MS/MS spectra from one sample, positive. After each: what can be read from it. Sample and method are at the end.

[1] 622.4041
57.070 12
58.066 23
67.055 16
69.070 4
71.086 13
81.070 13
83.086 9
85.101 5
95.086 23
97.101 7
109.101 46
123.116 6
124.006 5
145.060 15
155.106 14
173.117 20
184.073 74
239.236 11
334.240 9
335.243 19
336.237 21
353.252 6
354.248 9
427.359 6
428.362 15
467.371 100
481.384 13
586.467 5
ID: Ion formula C31H61NO9P+; adduct and structure open. Class: Glycerophospholipids. Retention 23.8 min.
Fragment ions: 467.371: C28H51O5+; 336.237: C16H34NO6+; 335.243: C17H35O6+; 239.236: C16H31O+; 184.073: C5H15NO4P+; 173.117: C9H17O3+; 155.106: C9H15O2+; 123.116: C9H15+; 109.101: C8H13+; 97.101: C7H13+; 95.086: C7H11+; 85.101: C6H13+; 83.086: C6H11+; 81.070: C6H9+; 71.086: C5H11+; 69.070: C5H9+; 67.055: C5H7+; 58.066: C3H8N+; 57.070: C4H9+

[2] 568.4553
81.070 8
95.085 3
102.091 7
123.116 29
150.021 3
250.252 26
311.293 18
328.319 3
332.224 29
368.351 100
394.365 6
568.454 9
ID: Likely formula C33H61NO6 ([M+H]+, ion C33H62NO6+). Retention 23.7 min.
Ranked candidates for C33H61NO6 [M+H]+: 22% CCCCCCCCCCCCCCCCCC(=O)OCCN1C(C)(C)CC(OC(=O)CCC(=O)O)CC1(C)C (in silico); 78% something else
Fragment ions: 568.454: C33H62NO6+ (precursor); 368.351: C23H46NO2+; 311.293: C20H39O2+; 250.252: C17H32N+; 123.116: C9H15+; 102.091: C5H12NO+; 81.070: C6H9+

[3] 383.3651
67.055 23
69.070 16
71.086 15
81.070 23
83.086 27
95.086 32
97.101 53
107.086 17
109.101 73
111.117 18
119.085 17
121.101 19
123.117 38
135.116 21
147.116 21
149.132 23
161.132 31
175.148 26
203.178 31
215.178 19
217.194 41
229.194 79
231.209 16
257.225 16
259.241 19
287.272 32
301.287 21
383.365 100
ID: Ion formula C28H47+; adduct and structure open. Retention 23.7 min.
Fragment ions: 383.365: C28H47+ (precursor); 287.272: C21H35+ (C7H12 lost); 259.241: C19H31+; 257.225: C19H29+; 231.209: C17H27+; 229.194: C17H25+; 217.194: C16H25+; 215.178: C16H23+; 203.178: C15H23+; 175.148: C13H19+; 161.132: C12H17+; 149.132: C11H17+; 147.116: C11H15+; 135.116: C10H15+; 123.117: C9H15+; 121.101: C9H13+; 119.085: C9H11+; 111.117: C8H15+; 109.101: C8H13+; 107.086: C8H11+; 97.101: C7H13+; 95.086: C7H11+; 83.086: C6H11+; 81.070: C6H9+; 71.086: C5H11+; 69.070: C5H9+; 67.055: C5H7+

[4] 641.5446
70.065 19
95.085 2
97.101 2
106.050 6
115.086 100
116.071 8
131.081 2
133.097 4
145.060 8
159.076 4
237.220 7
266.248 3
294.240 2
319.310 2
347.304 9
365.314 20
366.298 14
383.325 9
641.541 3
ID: Likely formula C37H72N2O6 ([M+H]+, ion C37H73N2O6+). Class: Carboxylic acids and derivatives. Retention 23.7 min.
Ranked candidates for C37H72N2O6 [M+H]+: 12% CC(C)CCCCCCCCCCCC(CC(=O)NC(CCCN)C(=O)O)OC(=O)CC(O)CCCCCCCCCC(C)C (in silico); 4% CC(C)CCCCCCCCCCCC(O)CC(=O)NC(CCCN)C(=O)OC(CCCCCCCCCC(C)C)CC(=O)O (in silico); 84% something else
Fragment ions: 641.541: C37H73N2O6+ (precursor); 383.325: C22H43N2O3+; 366.298: C22H40NO3+; 365.314: C22H41N2O2+; 347.304: C22H39N2O+; 237.220: C16H29O+; 159.076: C6H11N2O3+; 145.060: C5H9N2O3+; 116.071: C5H10NO2+; 115.086: C5H11N2O+; 106.050: C3H8NO3+; 70.065: C4H8N+

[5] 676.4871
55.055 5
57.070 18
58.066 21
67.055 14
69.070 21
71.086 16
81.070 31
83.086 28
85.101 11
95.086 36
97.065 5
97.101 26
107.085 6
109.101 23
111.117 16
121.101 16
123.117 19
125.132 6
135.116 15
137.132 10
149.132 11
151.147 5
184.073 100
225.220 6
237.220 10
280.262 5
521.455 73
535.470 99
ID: Ion formula C36H71NO8P+; adduct and structure open. Class: Glycerophospholipids. Retention 23.7 min.
Fragment ions: 535.470: C34H63O4+; 521.455: C33H61O4+; 280.262: C18H34NO+; 237.220: C16H29O+; 225.220: C15H29O+; 184.073: C5H15NO4P+; 151.147: C11H19+; 149.132: C11H17+; 137.132: C10H17+; 135.116: C10H15+; 125.132: C9H17+; 123.117: C9H15+; 121.101: C9H13+; 111.117: C8H15+; 109.101: C8H13+; 107.085: C8H11+; 97.101: C7H13+; 97.065: C6H9O+; 95.086: C7H11+; 85.101: C6H13+; 83.086: C6H11+; 81.070: C6H9+; 71.086: C5H11+; 69.070: C5H9+; 67.055: C5H7+; 58.066: C3H8N+; 57.070: C4H9+; 55.055: C4H7+

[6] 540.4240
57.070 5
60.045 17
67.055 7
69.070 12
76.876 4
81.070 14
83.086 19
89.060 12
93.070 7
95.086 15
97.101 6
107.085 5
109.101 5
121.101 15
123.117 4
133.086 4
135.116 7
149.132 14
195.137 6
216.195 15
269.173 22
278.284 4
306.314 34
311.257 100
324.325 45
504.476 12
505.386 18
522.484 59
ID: Ion formula C31H58NO6+; adduct and structure open. Retention 23.8 min.
Fragment ions: 505.386: C31H53O5+ (H2O + NH3 lost); 324.325: C21H42NO+; 311.257: C19H35O3+; 306.314: C21H40N+; 278.284: C19H36N+; 216.195: C12H26NO2+; 195.137: C12H19O2+; 149.132: C11H17+; 135.116: C10H15+; 123.117: C9H15+; 121.101: C9H13+; 109.101: C8H13+; 107.085: C8H11+; 97.101: C7H13+; 95.086: C7H11+; 93.070: C7H9+; 83.086: C6H11+; 81.070: C6H9+; 69.070: C5H9+; 67.055: C5H7+; 57.070: C4H9+

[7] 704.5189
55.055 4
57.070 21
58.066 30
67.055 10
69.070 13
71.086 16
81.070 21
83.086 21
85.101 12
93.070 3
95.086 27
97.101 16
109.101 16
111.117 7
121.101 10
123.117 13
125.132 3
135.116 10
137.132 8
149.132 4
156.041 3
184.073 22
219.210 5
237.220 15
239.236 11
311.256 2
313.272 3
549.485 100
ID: Likely formula C38H74NO8P ([M+H]+, ion C38H75NO8P+). Class: Glycerophospholipids. Retention 23.8 min.
Ranked candidates for C38H74NO8P [M+H]+: 45% CCCCCCC=CCCCCCCCC(=O)OC(COC(=O)CCCCCCCCCCCCCCC)COP(=O)(O)OCCNC; 3% CCCCC=CCCCCCCCC(=O)OC(COC(=O)CCCCCCCCCCCCCCCCC)COP(=O)(O)OCCNC; 52% something else
Fragment ions: 549.485: C35H65O4+; 239.236: C16H31O+; 237.220: C16H29O+; 219.210: C16H27+; 184.073: C5H15NO4P+; 149.132: C11H17+; 137.132: C10H17+; 135.116: C10H15+; 123.117: C9H15+; 121.101: C9H13+; 111.117: C8H15+; 109.101: C8H13+; 97.101: C7H13+; 95.086: C7H11+; 85.101: C6H13+; 83.086: C6H11+; 81.070: C6H9+; 71.086: C5H11+; 69.070: C5H9+; 67.055: C5H7+; 58.066: C3H8N+; 57.070: C4H9+

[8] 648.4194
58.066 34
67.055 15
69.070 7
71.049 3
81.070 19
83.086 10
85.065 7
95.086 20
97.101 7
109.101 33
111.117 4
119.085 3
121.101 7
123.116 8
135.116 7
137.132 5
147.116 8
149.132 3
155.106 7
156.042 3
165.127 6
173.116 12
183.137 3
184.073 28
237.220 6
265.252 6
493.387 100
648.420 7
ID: Likely formula C33H62NO9P ([M+H]+, ion C33H63NO9P+). Class: Glycerophospholipids. Retention 23.8 min.
Ranked candidates for C33H62NO9P [M+H]+: 15% CCCCCCCCC=CCCCCCCCC(=O)OCC(COP(=O)(O)OCCNC)OC(=O)CCCCCCCC=O (in silico); 85% something else
Fragment ions: 648.420: C33H63NO9P+ (precursor); 493.387: C30H53O5+; 265.252: C18H33O+; 237.220: C16H29O+; 184.073: C5H15NO4P+; 173.116: C9H17O3+; 165.127: C11H17O+; 155.106: C9H15O2+; 147.116: C11H15+; 137.132: C10H17+; 135.116: C10H15+; 123.116: C9H15+; 121.101: C9H13+; 109.101: C8H13+; 97.101: C7H13+; 95.086: C7H11+; 85.065: C5H9O+; 83.086: C6H11+; 81.070: C6H9+; 69.070: C5H9+; 67.055: C5H7+; 58.066: C3H8N+

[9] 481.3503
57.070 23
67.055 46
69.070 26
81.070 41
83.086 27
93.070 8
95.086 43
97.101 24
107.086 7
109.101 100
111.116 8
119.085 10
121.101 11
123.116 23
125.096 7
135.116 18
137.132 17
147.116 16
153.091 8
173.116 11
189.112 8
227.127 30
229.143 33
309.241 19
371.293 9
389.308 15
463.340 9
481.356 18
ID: Ion formula C28H49O6+; adduct and structure open. Retention 23.7 min.
Fragment ions: 481.356: C28H49O6+ (precursor); 463.340: C28H47O5+ (H2O lost); 371.293: C25H39O2+; 309.241: C19H33O3+; 229.143: C12H21O4+; 227.127: C12H19O4+; 189.112: C9H17O4+; 173.116: C9H17O3+; 153.091: C9H13O2+; 147.116: C11H15+; 137.132: C10H17+; 135.116: C10H15+; 125.096: C8H13O+; 123.116: C9H15+; 121.101: C9H13+; 119.085: C9H11+; 111.116: C8H15+; 109.101: C8H13+; 107.086: C8H11+; 97.101: C7H13+; 95.086: C7H11+; 93.070: C7H9+; 83.086: C6H11+; 81.070: C6H9+; 69.070: C5H9+; 67.055: C5H7+; 57.070: C4H9+

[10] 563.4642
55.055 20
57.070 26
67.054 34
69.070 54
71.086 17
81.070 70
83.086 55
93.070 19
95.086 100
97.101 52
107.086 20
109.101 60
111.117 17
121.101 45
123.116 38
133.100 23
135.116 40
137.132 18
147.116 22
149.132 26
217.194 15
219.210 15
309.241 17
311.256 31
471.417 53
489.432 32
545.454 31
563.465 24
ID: Best ion formula, uncertain: C35H63O5+. Retention 23.7 min.
Fragment ions: 563.465: C35H63O5+ (precursor); 545.454: C35H61O4+ (H2O lost); 489.432: C32H57O3+ (C3H6O2 lost); 471.417: C32H55O2+ (C3H8O3 lost); 311.256: C19H35O3+; 309.241: C19H33O3+; 219.210: C16H27+; 217.194: C16H25+; 149.132: C11H17+; 147.116: C11H15+; 137.132: C10H17+; 135.116: C10H15+; 133.100: C10H13+; 123.116: C9H15+; 121.101: C9H13+; 111.117: C8H15+; 109.101: C8H13+; 107.086: C8H11+; 97.101: C7H13+; 95.086: C7H11+; 93.070: C7H9+; 83.086: C6H11+; 81.070: C6H9+; 71.086: C5H11+; 69.070: C5H9+; 67.054: C5H7+; 57.070: C4H9+; 55.055: C4H7+

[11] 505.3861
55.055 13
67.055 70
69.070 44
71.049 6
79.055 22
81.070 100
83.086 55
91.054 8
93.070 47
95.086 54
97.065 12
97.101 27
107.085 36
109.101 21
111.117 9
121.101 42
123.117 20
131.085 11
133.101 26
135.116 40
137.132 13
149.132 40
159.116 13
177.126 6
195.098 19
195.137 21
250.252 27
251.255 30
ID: Ion formula C31H53O5+; adduct and structure open. Possibly formed in the source. Retention 23.7 min.
Fragment ions: 195.137: C12H19O2+; 177.126: C12H17O+; 159.116: C12H15+; 149.132: C11H17+; 137.132: C10H17+; 135.116: C10H15+; 133.101: C10H13+; 131.085: C10H11+; 123.117: C9H15+; 121.101: C9H13+; 111.117: C8H15+; 109.101: C8H13+; 107.085: C8H11+; 97.101: C7H13+; 97.065: C6H9O+; 95.086: C7H11+; 93.070: C7H9+; 91.054: C7H7+; 83.086: C6H11+; 81.070: C6H9+; 79.055: C6H7+; 71.049: C4H7O+; 69.070: C5H9+; 67.055: C5H7+; 55.055: C4H7+

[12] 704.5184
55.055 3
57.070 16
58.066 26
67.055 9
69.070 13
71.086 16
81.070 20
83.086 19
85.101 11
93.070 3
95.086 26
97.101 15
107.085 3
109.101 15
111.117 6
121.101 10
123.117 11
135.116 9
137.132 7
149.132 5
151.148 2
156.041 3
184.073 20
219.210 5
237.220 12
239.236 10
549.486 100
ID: Likely formula C38H74NO8P ([M+H]+, ion C38H75NO8P+). Class: Glycerophospholipids. Retention 23.7 min.
Ranked candidates for C38H74NO8P [M+H]+: 45% CCCCCCC=CCCCCCCCC(=O)OC(COC(=O)CCCCCCCCCCCCCCC)COP(=O)(O)OCCNC; 3% CCCCC=CCCCCCCCC(=O)OC(COC(=O)CCCCCCCCCCCCCCCCC)COP(=O)(O)OCCNC; 52% something else
Fragment ions: 549.486: C35H65O4+; 239.236: C16H31O+; 237.220: C16H29O+; 219.210: C16H27+; 184.073: C5H15NO4P+; 149.132: C11H17+; 137.132: C10H17+; 135.116: C10H15+; 123.117: C9H15+; 121.101: C9H13+; 111.117: C8H15+; 109.101: C8H13+; 97.101: C7H13+; 95.086: C7H11+; 85.101: C6H13+; 83.086: C6H11+; 81.070: C6H9+; 71.086: C5H11+; 69.070: C5H9+; 67.055: C5H7+; 58.066: C3H8N+; 57.070: C4H9+

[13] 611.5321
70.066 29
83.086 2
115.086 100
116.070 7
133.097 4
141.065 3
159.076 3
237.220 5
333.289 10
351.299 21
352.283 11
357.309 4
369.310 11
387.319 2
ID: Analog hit: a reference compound | CCCCCCCCCCCCCCC(=O)OC(CCCCCCC)CCCCCCC(=O)NC(CCCN)C(=O)O | [M+H]+ | delta +14.0157 | +CH2. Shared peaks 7, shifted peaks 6. Ion C36H71N2O5+, neutral C36H70N2O5. Most simply one more CH2 (methylated form or homolog), position undetermined. The formula is firmer than the structure. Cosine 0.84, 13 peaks. Retention 23.8 min.
Fragment ions: 369.310: C21H41N2O3+; 357.309: C20H41N2O3+; 352.283: C21H38NO3+; 351.299: C21H39N2O2+; 333.289: C21H37N2O+; 237.220: C16H29O+; 159.076: C6H11N2O3+; 141.065: C6H9N2O2+; 133.097: C5H13N2O2+; 116.070: C5H10NO2+; 115.086: C5H11N2O+; 70.066: C4H8N+

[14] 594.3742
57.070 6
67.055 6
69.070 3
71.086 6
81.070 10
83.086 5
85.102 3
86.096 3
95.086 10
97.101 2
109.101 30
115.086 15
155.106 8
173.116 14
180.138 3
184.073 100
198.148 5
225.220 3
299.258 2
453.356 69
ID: Ion formula C29H57NO9P+; adduct and structure open. Class: Glycerophospholipids. Retention 23.7 min.
Fragment ions: 453.356: C27H49O5+; 198.148: C11H20NO2+; 184.073: C5H15NO4P+; 173.116: C9H17O3+; 155.106: C9H15O2+; 109.101: C8H13+; 95.086: C7H11+; 83.086: C6H11+; 81.070: C6H9+; 71.086: C5H11+; 67.055: C5H7+; 57.070: C4H9+

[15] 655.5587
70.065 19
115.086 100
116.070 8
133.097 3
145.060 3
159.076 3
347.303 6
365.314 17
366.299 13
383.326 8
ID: Likely formula C38H74N2O6 ([M+H]+, ion C38H75N2O6+). Class: Carboxylic acids and derivatives. Retention 23.7 min.
Ranked candidates for C38H74N2O6 [M+H]+: 9% CC(C)CCCCCCCCCCCC(CC(=O)NC(CCCN)C(=O)O)OC(=O)CC(O)CCCCCCCCCCC(C)C (in silico); 7% CC(C)CCCCCCCCCCCC(O)CC(=O)NC(CCCN)C(=O)OC(CCCCCCCCCCC(C)C)CC(=O)O (in silico); 84% something else
Fragment ions: 383.326: C22H43N2O3+; 366.299: C22H40NO3+; 365.314: C22H41N2O2+; 116.070: C5H10NO2+; 115.086: C5H11N2O+; 70.065: C4H8N+

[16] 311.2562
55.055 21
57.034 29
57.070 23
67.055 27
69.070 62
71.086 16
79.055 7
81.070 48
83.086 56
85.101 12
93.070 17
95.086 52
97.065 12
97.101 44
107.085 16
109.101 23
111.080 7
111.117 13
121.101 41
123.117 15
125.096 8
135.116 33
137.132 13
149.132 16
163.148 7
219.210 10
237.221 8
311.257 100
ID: Ion formula C19H35O3+; adduct and structure open. Class: Glycerolipids. Possibly formed in the source. Retention 23.7 min.
Fragment ions: 311.257: C19H35O3+ (precursor); 237.221: C16H29O+ (C3H6O2 lost); 219.210: C16H27+ (C3H8O3 lost); 163.148: C12H19+; 149.132: C11H17+; 137.132: C10H17+; 135.116: C10H15+; 125.096: C8H13O+; 123.117: C9H15+; 121.101: C9H13+; 111.117: C8H15+; 111.080: C7H11O+; 109.101: C8H13+; 107.085: C8H11+; 97.101: C7H13+; 97.065: C6H9O+; 95.086: C7H11+; 93.070: C7H9+; 85.101: C6H13+; 83.086: C6H11+; 81.070: C6H9+; 79.055: C6H7+; 71.086: C5H11+; 69.070: C5H9+; 67.055: C5H7+; 57.070: C4H9+; 57.034: C3H5O+; 55.055: C4H7+

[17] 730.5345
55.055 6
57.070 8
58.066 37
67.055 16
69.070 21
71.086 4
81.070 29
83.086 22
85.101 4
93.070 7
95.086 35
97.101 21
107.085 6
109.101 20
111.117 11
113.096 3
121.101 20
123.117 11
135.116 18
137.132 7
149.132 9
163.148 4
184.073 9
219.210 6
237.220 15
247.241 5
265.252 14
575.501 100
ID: Likely formula C40H76NO8P ([M+H]+, ion C40H77NO8P+). Class: Glycerophospholipids. Retention 23.7 min.
Ranked candidates for C40H76NO8P [M+H]+: 17% PE-NMe(18:1(11Z)/16:1(9Z)), CCCCCCC=CCCCCCCCCCC(=O)OCC(COP(=O)(O)OCCNC)OC(=O)CCCCCCCC=CCCCCCC; 15% PE-NMe(16:1(9Z)/18:1(9Z)), CCCCCCC=CCCCCCCCC(=O)OCC(COP(=O)(O)OCCNC)OC(=O)CCCCCCCC=CCCCCCCCC; 68% something else
Fragment ions: 575.501: C37H67O4+; 265.252: C18H33O+; 247.241: C18H31+; 237.220: C16H29O+; 219.210: C16H27+; 184.073: C5H15NO4P+; 149.132: C11H17+; 137.132: C10H17+; 135.116: C10H15+; 123.117: C9H15+; 121.101: C9H13+; 111.117: C8H15+; 109.101: C8H13+; 107.085: C8H11+; 97.101: C7H13+; 95.086: C7H11+; 93.070: C7H9+; 83.086: C6H11+; 81.070: C6H9+; 71.086: C5H11+; 69.070: C5H9+; 67.055: C5H7+; 58.066: C3H8N+; 57.070: C4H9+; 55.055: C4H7+

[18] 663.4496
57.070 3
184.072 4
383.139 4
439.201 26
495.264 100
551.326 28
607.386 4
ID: Tris(2,4-di-tert-butylphenyl)phosphate, C42H63O4P, [M+H]+, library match (level 2). SMILES c1(C(C)(C)C)cc(C(C)(C)C)ccc1OP(=O)(Oc1ccc(C(C)(C)C)cc1C(C)(C)C)Oc1ccc(C(C)(C)C)cc1C(C)(C)C Stereochemistry is not determined. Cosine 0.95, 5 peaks. Retention 23.8 min.
Fragment ions: 551.326: C34H48O4P+; 495.264: C30H40O4P+; 439.201: C26H32O4P+; 383.139: C22H24O4P+

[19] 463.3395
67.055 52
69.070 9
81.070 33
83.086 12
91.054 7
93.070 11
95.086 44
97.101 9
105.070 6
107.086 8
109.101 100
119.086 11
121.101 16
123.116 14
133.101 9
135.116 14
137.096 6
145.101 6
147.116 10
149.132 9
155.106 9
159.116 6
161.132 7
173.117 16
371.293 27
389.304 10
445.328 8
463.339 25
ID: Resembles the [M+H]+ spectrum of Methyl Deoxycholate (COC(=O)CCC(C)C1CCC2C3CCC4CC(O)CCC4(C)C3CC(O)C12C, m/z 407.3156); the precursor differs by +C3H4O. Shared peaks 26, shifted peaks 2. Likely C28H46O5, observed as [M+H]+. The formula is firmer than the structure. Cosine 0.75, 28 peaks. Retention 23.7 min.
Fragment ions: 463.339: C28H47O5+ (precursor); 161.132: C12H17+; 159.116: C12H15+; 155.106: C9H15O2+; 149.132: C11H17+; 147.116: C11H15+; 145.101: C11H13+; 137.096: C9H13O+; 135.116: C10H15+; 133.101: C10H13+; 123.116: C9H15+; 121.101: C9H13+; 119.086: C9H11+; 109.101: C8H13+; 107.086: C8H11+; 105.070: C8H9+; 95.086: C7H11+; 93.070: C7H9+; 91.054: C7H7+; 83.086: C6H11+; 81.070: C6H9+; 69.070: C5H9+; 67.055: C5H7+

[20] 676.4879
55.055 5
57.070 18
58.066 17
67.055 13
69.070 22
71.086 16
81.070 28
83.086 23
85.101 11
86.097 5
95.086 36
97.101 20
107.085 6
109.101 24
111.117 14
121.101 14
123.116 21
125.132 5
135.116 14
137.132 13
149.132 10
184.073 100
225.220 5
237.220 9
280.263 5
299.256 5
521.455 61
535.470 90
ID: Ion formula C36H71NO8P+; adduct and structure open. Retention 23.9 min.
Fragment ions: 535.470: C34H63O4+; 521.455: C33H61O4+; 280.263: C18H34NO+; 237.220: C16H29O+; 225.220: C15H29O+; 184.073: C5H15NO4P+; 149.132: C11H17+; 137.132: C10H17+; 135.116: C10H15+; 125.132: C9H17+; 123.116: C9H15+; 121.101: C9H13+; 111.117: C8H15+; 109.101: C8H13+; 107.085: C8H11+; 97.101: C7H13+; 95.086: C7H11+; 86.097: C5H12N+; 85.101: C6H13+; 83.086: C6H11+; 81.070: C6H9+; 71.086: C5H11+; 69.070: C5H9+; 67.055: C5H7+; 58.066: C3H8N+; 57.070: C4H9+; 55.055: C4H7+

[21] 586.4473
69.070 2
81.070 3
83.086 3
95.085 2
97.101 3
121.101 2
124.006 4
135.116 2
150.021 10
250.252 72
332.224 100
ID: Ion formula C33H64NO5S+; adduct and structure open. Class: Fatty Acyls. Retention 23.7 min.
Ranked candidates: 17% CC(C)CCCCCCCCCC=CC(O)C(CS(=O)(=O)O)NC(=O)C(O)CCCCCCCCCCCC(C)C as [M+H-H2O]+ (in silico); 6% CCCCCCC=CCCCCCCCC(=O)NC(CS(=O)(=O)O)C(O)C=CCCCCCCCCCCCC as [M+H]+; 77% something else
Fragment ions: 332.224: C17H34NO3S+; 250.252: C17H32N+; 150.021: C4H8NO3S+

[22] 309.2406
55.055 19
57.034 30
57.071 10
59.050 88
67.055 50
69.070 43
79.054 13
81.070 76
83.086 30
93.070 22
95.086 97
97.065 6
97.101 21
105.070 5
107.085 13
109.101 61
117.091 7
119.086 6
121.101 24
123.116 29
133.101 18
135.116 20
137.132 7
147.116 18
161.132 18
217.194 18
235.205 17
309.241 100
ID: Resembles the [M+H-H2O]+ spectrum of MG 18:1 (m/z 339.2894); the precursor differs by -C2H6. 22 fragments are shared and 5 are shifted. Ion formula C19H33O3+. The formula is firmer than the structure. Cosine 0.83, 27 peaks. Retention 23.8 min.
Fragment ions: 309.241: C19H33O3+ (precursor); 235.205: C16H27O+ (C3H6O2 lost); 217.194: C16H25+ (C3H8O3 lost); 147.116: C11H15+; 137.132: C10H17+; 135.116: C10H15+; 133.101: C10H13+; 123.116: C9H15+; 121.101: C9H13+; 119.086: C9H11+; 109.101: C8H13+; 107.085: C8H11+; 105.070: C8H9+; 97.101: C7H13+; 97.065: C6H9O+; 95.086: C7H11+; 93.070: C7H9+; 83.086: C6H11+; 81.070: C6H9+; 79.054: C6H7+; 69.070: C5H9+; 67.055: C5H7+; 57.071: C4H9+; 57.034: C3H5O+; 55.055: C4H7+

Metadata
Source: Olleya algicola
Acquired on: Q Exactive Plus
Preparation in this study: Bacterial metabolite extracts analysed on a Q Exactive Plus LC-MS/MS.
Material: bacterial metabolite extract
Setting: Wadden Sea isolate
Project: microbeMASST submission MPI Bremen
Accession: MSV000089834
